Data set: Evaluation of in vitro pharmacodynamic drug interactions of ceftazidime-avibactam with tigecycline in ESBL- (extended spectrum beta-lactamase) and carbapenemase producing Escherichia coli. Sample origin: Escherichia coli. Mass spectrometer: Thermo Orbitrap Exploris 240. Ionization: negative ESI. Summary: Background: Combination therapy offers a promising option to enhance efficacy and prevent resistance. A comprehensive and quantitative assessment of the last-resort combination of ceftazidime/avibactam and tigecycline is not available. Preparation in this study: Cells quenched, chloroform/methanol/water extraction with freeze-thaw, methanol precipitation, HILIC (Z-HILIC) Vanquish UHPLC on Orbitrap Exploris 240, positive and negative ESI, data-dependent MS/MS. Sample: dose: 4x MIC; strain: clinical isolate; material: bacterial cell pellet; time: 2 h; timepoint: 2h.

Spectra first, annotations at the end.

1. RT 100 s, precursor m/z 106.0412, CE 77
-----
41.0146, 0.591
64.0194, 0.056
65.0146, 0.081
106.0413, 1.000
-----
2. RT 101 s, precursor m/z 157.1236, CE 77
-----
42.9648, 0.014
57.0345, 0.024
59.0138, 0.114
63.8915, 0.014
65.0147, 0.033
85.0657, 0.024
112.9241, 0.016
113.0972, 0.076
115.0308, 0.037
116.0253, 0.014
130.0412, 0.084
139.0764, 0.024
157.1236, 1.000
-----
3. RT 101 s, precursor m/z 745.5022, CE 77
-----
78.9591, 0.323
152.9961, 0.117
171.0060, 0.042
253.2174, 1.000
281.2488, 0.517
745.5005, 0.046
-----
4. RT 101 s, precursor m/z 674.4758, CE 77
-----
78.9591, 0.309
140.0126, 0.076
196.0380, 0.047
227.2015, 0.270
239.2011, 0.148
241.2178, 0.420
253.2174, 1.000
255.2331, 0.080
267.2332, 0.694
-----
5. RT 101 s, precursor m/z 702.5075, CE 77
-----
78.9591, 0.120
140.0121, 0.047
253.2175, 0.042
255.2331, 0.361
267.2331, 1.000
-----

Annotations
1 (106.0412): Likely formula C5H5N3 ([M-H]-, ion C5H4N3-). (p = 0.90).
Chance of each structure for C5H5N3 [M-H]-: 0.11 5-ethynyl-1H-imidazol-2-amine, C#Cc1cnc(N)[nH]1 | 0.04 CC(CC#N)=NC#N (in silico) | 0.85 other
Assigned peaks: m/z 64.0194 C4H2N- | m/z 65.0146 C3HN2- | m/z 106.0413 C5H4N3- precursor
2 (157.1236): Likely formula C9H18O2 ([M-H]-, ion C9H17O2-).
Chance of each structure for C9H18O2 [M-H]-: 0.05 Heptyl acetate, CCCCCCCOC(C)=O | 0.04 4-Methyl-octanoic Acid, CCCCC(C)CCC(=O)O | 0.04 Perlargonic acid, CCCCCCCCC(=O)O | 0.87 other
Assigned peaks: m/z 57.0345 C3H5O- | m/z 59.0138 C2H3O2- | m/z 85.0657 C5H9O- | m/z 113.0972 C7H13O- | m/z 157.1236 C9H17O2- precursor
3 (745.5022): Fragments are those of a phosphatidylglycerol (or its isomer BMP). Mass fits PG 16:1_18:1, C40H75O10P, as [M-H]-. Chain lengths come from the fragments; sn-positions and double-bond positions are open.
Assigned peaks: m/z 78.9591 O3P- | m/z 152.9961 C3H6O5P- | m/z 171.0060 C3H8O6P- | m/z 253.2174 C16H29O2- | m/z 281.2488 C18H33O2- | m/z 745.5005 C40H74O10P- precursor
4 (674.4758): Lipid: PE 31:1 (C36H70NO8P, [M-H]-). Only the total of carbons and double bonds is known.
Assigned peaks: m/z 78.9591 O3P- | m/z 140.0126 C2H7NO4P- | m/z 196.0380 C5H11NO5P- | m/z 227.2015 C14H27O2- | m/z 239.2011 C15H27O2- | m/z 241.2178 C15H29O2- | m/z 253.2174 C16H29O2- | m/z 255.2331 C16H31O2- | m/z 267.2332 C17H31O2-
5 (702.5075): PE 16:0_17:1, C38H74NO8P, [M-H]-; phosphatidylethanolamine by its class-specific fragments.
Assigned peaks: m/z 78.9591 O3P- | m/z 140.0121 C2H7NO4P- | m/z 253.2175 C16H29O2- | m/z 255.2331 C16H31O2- | m/z 267.2331 C17H31O2-
